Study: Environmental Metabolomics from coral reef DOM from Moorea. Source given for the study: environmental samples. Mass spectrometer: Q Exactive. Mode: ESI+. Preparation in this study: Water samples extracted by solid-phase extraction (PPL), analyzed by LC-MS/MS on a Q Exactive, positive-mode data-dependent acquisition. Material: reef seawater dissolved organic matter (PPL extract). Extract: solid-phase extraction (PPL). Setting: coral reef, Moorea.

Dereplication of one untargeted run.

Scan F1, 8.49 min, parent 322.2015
(83.0494,4) <C5H7O+>
(105.0704,3)
(117.0548,8) <C5H9O3+>
(119.0857,8) <C9H11+>
(159.1173,2)
(173.0964,4)
(187.1120,8) <C13H15O+>
(189.1277,4)
(227.1434,5) <C16H19O+>
(241.1594,5) <C17H21O+>
(269.1541,5) <C18H21O2+>
(287.1642,100) <C18H23O3+>
(305.1745,30) <C18H25O4+>
(322.2016,17) <C18H28NO4+ (precursor)>
Result: Likely formula C18H24O4 ([M+NH4]+, ion C18H28NO4+). Estimated probability 0.99.
Possible structures for C18H24O4 [M+NH4]+ (probability): CC1=CC(=O)C(C)(CCC(=O)O)C2C3CC4CC12CC4(C)O3 (0.14) | CC(C=CC1(O)C(C)=C(C2CC2)C(=O)CC1(C)C)=CC(=O)O (0.13) | C=CCC1=C(C)C(O)(C=CC(C)=CC(=O)O)C(C)(C)CC1=O (0.06) | CC12CCC34CC3(CC(=O)O)C(=O)CCC4C1(C)CCC2=O (0.06) | other (0.61)

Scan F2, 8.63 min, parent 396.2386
(121.1017,17) <C9H13+>
(159.1174,18) <C12H15+>
(201.1283,13) <C14H17O+>
(221.1542,21) <C14H21O2+>
(229.1240,12)
(269.1552,13)
(287.1652,13) <C18H23O3+>
(301.1443,13) <C18H21O4+>
(319.1559,13)
(329.1751,17) <C20H25O4+>
(333.1708,15) <C19H25O5+>
(347.1858,100) <C20H27O5+>
(361.2029,25) <C21H29O5+>
(379.1717,20)
Result: Likely formula C21H30O6 ([M+NH4]+, ion C21H34NO6+). Estimated probability 0.95.

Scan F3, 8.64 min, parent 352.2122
(84.0810,16) <C5H10N+>
(86.0966,100) <C5H12N+>
(119.0856,9) <C9H11+>
(121.1013,16) <C9H13+>
(130.0864,10) <C6H12NO2+>
(147.1171,14) <C11H15+>
(165.0913,33) <C10H13O2+>
(165.1278,20) <C11H17O+>
(175.1119,9) <C12H15O+>
(183.1018,11) <C10H15O3+>
(193.1225,23) <C12H17O2+>
(221.1176,8) <C13H17O3+>
(335.1863,7) <C19H27O5+>
(352.2133,73) <C19H30NO5+ (precursor)>
Result: The ion is C19H30NO5+. Class: Carboxylic acids and derivatives. Estimated probability 1.00.

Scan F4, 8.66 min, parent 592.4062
(87.0443,22) <C4H7O2+>
(89.0599,100) <C4H9O2+>
(93.0702,14) <C7H9+>
(111.1170,20) <C8H15+>
(121.0648,43) <C8H9O+>
(133.0651,20) <C9H9O+>
(133.0862,85) <C6H13O3+>
(161.0965,14) <C11H13O+>
(165.0913,29) <C10H13O2+>
(175.1122,35) <C12H15O+>
(177.1125,23) <C8H17O4+>
(231.1755,18) <C16H23O+>
(275.2005,25) <C18H27O2+>
(575.3804,12) <C30H55O10+>
Result: Likely formula C30H54O10 ([M+NH4]+, ion C30H58NO10+). Estimated probability 0.99.

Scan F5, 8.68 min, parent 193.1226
(91.0544,2) <C7H7+>
(101.0793,1)
(105.0701,2) <C8H9+>
(119.0494,18) <C8H7O+>
(119.0859,2) <C9H11+>
(120.0527,30)
(133.1014,4) <C10H13+>
(135.0806,2) <C9H11O+>
(137.0599,38) <C8H9O2+>
(147.1167,2) <C11H15+>
(151.1122,1)
(175.0757,2)
(175.1123,2) <C12H15O+>
(193.1229,100) <C12H17O2+ (precursor)>
Result: The ion is C12H17O2+. Estimated probability 1.00.

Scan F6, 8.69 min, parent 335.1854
(99.0442,60) <C5H7O2+>
(101.0599,44) <C5H9O2+>
(107.0857,19) <C8H11+>
(109.0648,18) <C7H9O+>
(119.0857,20) <C9H11+>
(129.0549,49) <C6H9O3+>
(159.1174,18) <C12H15+>
(173.0813,100) <C8H13O4+>
(257.1555,20)
(271.1693,18) <C18H23O2+>
(299.1640,19) <C19H23O3+>
(303.1596,25) <C18H23O4+>
(317.1751,35) <C19H25O4+>
(335.1843,90) <C19H27O5+ (precursor)>
Result: The ion is C19H27O5+. Estimated probability 0.98.

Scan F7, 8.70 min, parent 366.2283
(86.0967,86)
(107.0856,30) <C8H11+>
(132.1022,38)
(149.0964,27) <C10H13O+>
(159.1171,23) <C12H15+>
(161.1328,24) <C12H17+>
(189.1276,42) <C13H17O+>
(197.1548,23) <C12H21O2+>
(217.1227,41) <C14H17O2+>
(235.1328,38) <C14H19O3+>
(331.1536,22)
(331.1913,43) <C20H27O4+>
(349.2019,34) <C20H29O5+>
(366.2291,100) <C20H32NO5+ (precursor)>
Result: The ion is C20H32NO5+. Estimated probability 0.91.

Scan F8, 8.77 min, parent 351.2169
(95.0856,13) <C7H11+>
(107.0857,42) <C8H11+>
(109.1014,13) <C8H13+>
(121.1010,15) <C9H13+>
(139.1119,13) <C9H15O+>
(149.0958,15) <C10H13O+>
(159.1167,14) <C12H15+>
(167.1069,87) <C10H15O2+>
(235.1328,28) <C14H19O3+>
(243.2104,33) <C18H27+>
(287.2003,100) <C19H27O2+>
(305.2116,13) <C19H29O3+>
(333.2065,41) <C20H29O4+>
(351.2163,33) <C20H31O5+ (precursor)>
Result: The ion is C20H31O5+. Estimated probability 1.00.

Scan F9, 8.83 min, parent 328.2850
(93.0701,2)
(95.0856,3)
(107.0859,2)
(128.1436,100) <C8H18N+>
(168.1384,13) <C10H18NO+>
(200.1648,27) <C11H22NO2+>
(209.1187,4)
(279.1241,2)
(279.1589,3)
(310.2515,4)
(311.1479,2)
(311.1862,2)
Result: Likely formula C19H37NO3 ([M+H]+, ion C19H38NO3+). Estimated probability 0.87.

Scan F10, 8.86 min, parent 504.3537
(87.0443,19) <C4H7O2+>
(89.0599,100) <C4H9O2+>
(133.0650,37) <C9H9O+>
(133.0861,70) <C6H13O3+>
(147.0806,19) <C10H11O+>
(161.0964,20) <C11H13O+>
(175.1120,47) <C12H15O+>
(177.1126,22) <C8H17O4+>
(219.1384,41) <C14H19O2+>
(231.1749,18) <C16H23O+>
(275.2008,19) <C18H27O2+>
(399.2385,26)
(413.2540,66)
(469.3164,35) <C26H45O7+>
Result: Likely formula C26H46O8 ([M+NH4]+, ion C26H50NO8+). Estimated probability 0.98.

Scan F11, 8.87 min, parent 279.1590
(145.1015,11) <C11H13+>
(149.0235,23) <C8H5O3+>
(159.1169,23) <C12H15+>
(167.0707,18) <C9H11O3+>
(173.1325,13) <C13H17+>
(187.1116,15) <C13H15O+>
(201.1277,16) <C14H17O+>
(205.0861,16) <C12H13O3+>
(219.1382,70) <C14H19O2+>
(223.1332,56) <C13H19O3+>
(233.1535,15) <C15H21O2+>
(247.1329,16) <C15H19O3+>
(261.1497,22) <C16H21O3+>
(279.1582,100) <C16H23O4+ (precursor)>
Result: The ion is C16H23O4+. Estimated probability 1.00.

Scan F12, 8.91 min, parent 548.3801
(87.0446,21) <C4H7O2+>
(89.0599,100) <C4H9O2+>
(133.0649,40) <C9H9O+>
(133.0862,86) <C6H13O3+>
(147.0815,20) <C10H11O+>
(161.0973,20) <C11H13O+>
(175.1127,42) <C12H15O+>
(177.1132,23) <C8H17O4+>
(219.1384,27) <C14H19O2+>
(231.1764,16)
(275.1997,25)
(443.2664,19)
(457.2809,51)
(513.3434,25) <C28H49O8+>
Result: Likely formula C28H50O9 ([M+NH4]+, ion C28H54NO9+). Estimated probability 0.99.

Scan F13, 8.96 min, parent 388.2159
(95.0855,2)
(123.1171,4)
(171.0113,6) <C7H7O3S+>
(185.0270,22) <C8H9O3S+>
(199.0426,100) <C9H11O3S+>
(213.0582,8) <C10H13O3S+>
(245.0513,2)
(265.0894,6)
(272.1849,4) <C14H26NO4+>
(283.0656,5)
(321.1527,3)
(339.1630,15) <C18H27O4S+>
(357.1738,95) <C18H29O5S+>
(371.1891,6) <C19H31O5S+>
Result: The ion is C19H34NO5S+. Estimated probability 0.98.

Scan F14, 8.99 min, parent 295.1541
(157.1013,11) <C12H13+>
(159.1172,11) <C12H15+>
(161.0966,10) <C11H13O+>
(175.1120,18) <C12H15O+>
(189.1277,23) <C13H17O+>
(193.1229,14) <C12H17O2+>
(197.0808,11) <C10H13O4+>
(203.1078,12) <C13H15O2+>
(217.1229,28) <C14H17O2+>
(235.1330,54) <C14H19O3+>
(249.1487,100) <C15H21O3+>
(263.1278,58) <C15H19O4+>
(277.1434,17) <C16H21O4+>
(295.1545,56) <C16H23O5+ (precursor)>
Result: Likely formula C16H22O5 ([M+H]+, ion C16H23O5+). Estimated probability 0.87.

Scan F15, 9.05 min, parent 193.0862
(89.0598,7)
(105.0337,100) <C7H5O+>
(119.0494,5) <C8H7O+>
(120.0526,8)
(193.0861,14) <C11H13O3+ (precursor)>
Result: The ion is C11H13O3+. Estimated probability 1.00.

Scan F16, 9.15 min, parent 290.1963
(109.1014,8) <C8H13+>
(111.0441,20) <C6H7O2+>
(121.1012,4) <C9H13+>
(135.1168,5) <C10H15+>
(145.1013,4) <C11H13+>
(147.1169,4) <C11H15+>
(153.1275,15) <C10H17O+>
(163.1119,27) <C11H15O+>
(173.0962,7) <C12H13O+>
(181.1225,37) <C11H17O2+>
(191.1069,49) <C12H15O2+>
(209.1174,26) <C12H17O3+>
(227.1282,100) <C12H19O4+>
(241.1436,55)
Result: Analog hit: 4-Oxododecanedioic acid | O=C(O)CCCCCCCC(=O)CCC(=O)O | [M+NH4]+ | delta +28.0313 | +C2H4. Likely C14H24O5, observed as [M+NH4]+. The scaffold is a hypothesis.

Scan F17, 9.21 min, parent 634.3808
(97.1018,6) <C7H13+>
(117.0548,100) <C5H9O3+>
(121.0653,7) <C8H9O+>
(161.0818,13) <C7H13O4+>
(161.0969,19) <C11H13O+>
(187.1125,7) <C13H15O+>
(189.0919,6) <C12H13O2+>
(227.1440,9) <C16H19O+>
(245.1540,20) <C16H21O2+>
(289.1798,29) <C18H25O3+>
(333.2061,11) <C20H29O4+>
(377.2349,6)
(599.3430,8) <C31H51O11+>
(634.3846,14) <C31H56NO12+ (precursor)>
Result: Likely formula C31H52O12 ([M+NH4]+, ion C31H56NO12+). Estimated probability 0.94.

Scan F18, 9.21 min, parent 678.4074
(89.0599,5) <C4H9O2+>
(97.1015,5) <C7H13+>
(117.0547,100) <C5H9O3+>
(161.0815,14) <C7H13O4+>
(161.0963,18) <C11H13O+>
(187.1124,6) <C13H15O+>
(189.0915,4) <C12H13O2+>
(227.1437,12) <C16H19O+>
(245.1542,18) <C16H21O2+>
(249.1336,6) <C11H21O6+>
(289.1786,24)
(333.2063,4) <C20H29O4+>
(643.3708,4) <C33H55O12+>
(678.4037,18) <C33H60NO13+ (precursor)>
Result: Likely formula C33H56O13 ([M+NH4]+, ion C33H60NO13+). Class: Benzene and substituted derivatives. Estimated probability 0.98.

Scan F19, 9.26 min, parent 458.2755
(87.0447,6) <C4H7O2+>
(97.1014,13) <C7H13+>
(117.0548,100) <C5H9O3+>
(121.0654,5) <C8H9O+>
(143.1070,26) <C8H15O2+>
(161.0970,8) <C11H13O+>
(165.0917,5) <C10H13O2+>
(227.1430,6) <C16H19O+>
(245.1537,9) <C16H21O2+>
(277.1806,8) <C17H25O3+>
(289.1802,11)
(363.2177,28) <C21H31O5+>
(423.2390,48) <C23H35O7+>
(458.2820,9)
Result: Likely formula C23H36O8 ([M+NH4]+, ion C23H40NO8+). Estimated probability 0.97.

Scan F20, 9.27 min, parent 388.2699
(89.0599,100) <C4H9O2+>
(93.0700,7) <C7H9+>
(121.0649,77) <C8H9O+>
(133.0861,78) <C6H13O3+>
(147.0806,22) <C10H11O+>
(165.0913,49) <C10H13O2+>
(177.1124,12) <C8H17O4+>
(177.1277,37) <C12H17O+>
(209.1175,19) <C12H17O3+>
(221.1542,52)
(227.1278,10) <C12H19O4+>
(265.1803,13)
(315.1805,69) <C16H27O6+>
(371.2436,89) <C20H35O6+>
Result: Likely formula C20H34O6 ([M+NH4]+, ion C20H38NO6+). Estimated probability 1.00.
Possible structures for C20H34O6 [M+NH4]+ (probability): CC(C)(C)c1ccc(OCCOCCOCCOCCOCCO)cc1 (in silico) (0.16) | other (0.84)

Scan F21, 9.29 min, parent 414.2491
(97.1015,16) <C7H13+>
(105.0701,12) <C8H9+>
(107.0856,12) <C8H11+>
(117.0546,63) <C5H9O3+>
(143.1071,42) <C8H15O2+>
(269.1544,12) <C18H21O2+>
(273.1848,15) <C18H25O2+>
(301.1804,14) <C19H25O3+>
(319.1898,61) <C19H27O4+>
(347.1857,16) <C20H27O5+>
(365.1564,12)
(365.1985,16)
(373.1993,14)
(379.2125,100) <C21H31O6+>
Result: Likely formula C21H32O7 ([M+NH4]+, ion C21H36NO7+). Estimated probability 0.95.

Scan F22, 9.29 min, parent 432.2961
(87.0443,7) <C4H7O2+>
(89.0599,100) <C4H9O2+>
(121.0650,57) <C8H9O+>
(133.0861,70) <C6H13O3+>
(147.0806,23) <C10H11O+>
(165.0913,36) <C10H13O2+>
(177.1125,20) <C8H17O4+>
(177.1278,42) <C12H17O+>
(209.1176,11) <C12H17O3+>
(221.1542,71) <C14H21O2+>
(265.1801,14)
(271.1537,6) <C14H23O5+>
(359.2070,21) <C18H31O7+>
(415.2696,57) <C22H39O7+>
Result: Likely formula C22H38O7 ([M+NH4]+, ion C22H42NO7+). Estimated probability 1.00.
Possible structures for C22H38O7 [M+NH4]+ (probability): CC(C)(C)c1ccc(OCCOCCOCCOCCOCCOCCO)cc1 (in silico) (0.13) | other (0.87)

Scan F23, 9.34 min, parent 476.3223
(89.0599,100) <C4H9O2+>
(121.0648,41) <C8H9O+>
(133.0861,86) <C6H13O3+>
(147.0807,29) <C10H11O+>
(149.0236,38) <C8H5O3+>
(165.0910,25) <C10H13O2+>
(177.1125,20) <C8H17O4+>
(177.1279,45) <C12H17O+>
(207.0661,13) <C11H11O4+>
(221.1542,67) <C14H21O2+>
(235.0962,17) <C13H15O4+>
(265.1802,24)
(441.1520,22)
(459.2963,47) <C24H43O8+>
Result: Likely formula C24H42O8 ([M+NH4]+, ion C24H46NO8+). Estimated probability 0.96.
Possible structures for C24H42O8 [M+NH4]+ (probability): CC(C)(C)c1ccc(OCCOCCOCCOCCOCCOCCOCCO)cc1 (in silico) (0.12) | CCC(C)c1ccc(OCCOCCOCCOCCOCCOCCOCCO)cc1 (in silico) (0.03) | other (0.85)

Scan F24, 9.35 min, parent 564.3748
(87.0442,19) <C4H7O2+>
(89.0599,100) <C4H9O2+>
(121.0650,31) <C8H9O+>
(131.0706,7) <C6H11O3+>
(133.0861,76) <C6H13O3+>
(147.0807,17) <C10H11O+>
(165.0915,15) <C10H13O2+>
(177.1125,25) <C8H17O4+>
(177.1278,39) <C12H17O+>
(203.1433,6) <C14H19O+>
(221.1544,56) <C14H21O2+>
(265.1808,17) <C16H25O3+>
(547.3497,18) <C28H51O10+>
(564.3718,7) <C28H54NO10+ (precursor)>
Result: Likely formula C28H50O10 ([M+NH4]+, ion C28H54NO10+). Class: Benzene and substituted derivatives. Estimated probability 0.98.
Possible structures for C28H50O10 [M+NH4]+ (probability): CC(C)(C)c1ccc(OCCOCCOCCOCCOCCOCCOCCOCCOCCO)cc1 (in silico) (0.14) | other (0.86)

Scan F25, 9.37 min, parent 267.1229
(85.0650,5) <C5H9O+>
(87.0443,36) <C4H7O2+>
(95.0857,3)
(105.0337,100) <C7H5O+>
(119.0856,3)
(133.1014,3)
(145.0861,74) <C7H13O3+>
(161.0964,3)
(163.0756,87) <C10H11O2+>
(175.1120,3)
(189.1274,3)
(207.1374,3)
(217.1224,3)
(235.1334,9)
Result: Likely formula C14H18O5 ([M+H]+, ion C14H19O5+). Estimated probability 0.95.

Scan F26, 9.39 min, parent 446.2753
(87.0442,59) <C4H7O2+>
(89.0599,22) <C4H9O2+>
(103.0391,100) <C4H7O3+>
(121.0650,32) <C8H9O+>
(131.0705,49) <C6H11O3+>
(133.0861,20) <C6H13O3+>
(135.0806,25) <C9H11O+>
(147.0807,18) <C10H11O+>
(165.0912,26) <C10H13O2+>
(177.1275,24) <C12H17O+>
(179.1070,20) <C11H15O2+>
(221.1537,46) <C14H21O2+>
(241.1437,36) <C13H21O4+>
(429.2501,17) <C22H37O8+>
Result: Likely formula C22H36O8 ([M+NH4]+, ion C22H40NO8+). Estimated probability 0.98.

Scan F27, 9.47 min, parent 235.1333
(119.0857,6) <C9H11+>
(133.1012,6) <C10H13+>
(151.0756,7) <C9H11O2+>
(161.0601,10) <C10H9O2+>
(161.1329,5) <C12H17+>
(175.0757,5) <C11H11O2+>
(175.1121,11) <C12H15O+>
(179.0706,56) <C10H11O3+>
(189.1279,9) <C13H17O+>
(193.1227,5) <C12H17O2+>
(194.1178,16)
(203.1063,5) <C13H15O2+>
(217.1230,14) <C14H17O2+>
(235.1331,100) <C14H19O3+ (precursor)>
Result: The ion is C14H19O3+. Estimated probability 1.00.

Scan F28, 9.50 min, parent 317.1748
(81.0701,15) <C6H9+>
(95.0857,17) <C7H11+>
(105.0701,15) <C8H9+>
(107.0854,13) <C8H11+>
(109.1012,12) <C8H13+>
(119.0857,13) <C9H11+>
(133.1013,14) <C10H13+>
(143.0342,13) <C6H7O4+>
(257.1535,12) <C17H21O2+>
(271.1696,21) <C18H23O2+>
(285.1005,11)
(299.1644,24) <C19H23O3+>
(299.2007,18)
(317.1742,100) <C19H25O4+ (precursor)>
Result: The ion is C19H25O4+. Estimated probability 1.00.

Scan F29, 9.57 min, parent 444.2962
(87.0444,8) <C4H7O2+>
(111.1170,19) <C8H15+>
(117.0548,100) <C5H9O3+>
(121.0650,13) <C8H9O+>
(129.1275,19) <C8H17O+>
(133.0651,7) <C9H9O+>
(135.0808,6) <C9H11O+>
(165.0913,10) <C10H13O2+>
(175.1121,9) <C12H15O+>
(207.1373,4)
(231.1747,8) <C16H23O+>
(275.2005,14)
(299.1489,7) <C15H23O6+>
(339.1797,4)
Result: Likely formula C23H38O7 ([M+NH4]+, ion C23H42NO7+). Estimated probability 0.99.

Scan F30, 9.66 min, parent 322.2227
(81.0701,6) <C6H9+>
(93.0700,3)
(95.0856,2)
(97.0649,2)
(97.1013,3)
(103.0391,7) <C4H7O3+>
(111.1170,3)
(117.0547,100) <C5H9O3+>
(121.1013,7) <C9H13+>
(135.0653,14) <C5H11O4+>
(139.1119,32) <C9H15O+>
(171.1382,13) <C10H19O2+>
(183.1381,3)
Result: The ion is C15H32NO6+. Estimated probability 1.00.

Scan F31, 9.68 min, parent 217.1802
(83.0858,4)
(85.1014,3)
(89.0598,3)
(97.1015,3)
(107.0858,2)
(111.1170,100) <C8H15+>
(115.0754,6) <C6H11O2+>
(125.0963,3)
(129.1273,3)
(143.0856,2)
(157.1016,4)
(171.1171,3)
(189.1276,2)
(199.1118,2)
Result: Likely formula C12H24O3 ([M+H]+, ion C12H25O3+). Estimated probability 0.97.

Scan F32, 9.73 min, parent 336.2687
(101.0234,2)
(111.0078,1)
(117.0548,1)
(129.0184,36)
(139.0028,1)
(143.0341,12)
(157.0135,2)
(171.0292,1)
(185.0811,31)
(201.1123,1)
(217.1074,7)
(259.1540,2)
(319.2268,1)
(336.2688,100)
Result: No confident match or formula.

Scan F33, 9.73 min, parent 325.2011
(127.0755,6) <C7H11O2+>
(163.1120,8) <C11H15O+>
(191.1066,6) <C12H15O2+>
(209.1175,100) <C12H17O3+>
(223.1327,6) <C13H19O3+>
(237.1124,75) <C13H17O4+>
(247.1697,6) <C16H23O2+>
(251.1277,7) <C14H19O4+>
(265.1800,24) <C16H25O3+>
(269.1386,15) <C14H21O5+>
(279.1956,20) <C17H27O3+>
(293.1746,15) <C17H25O4+>
(307.1903,41) <C18H27O4+>
(325.2014,19) <C18H29O5+ (precursor)>
Result: The ion is C18H29O5+. Estimated probability 0.97.
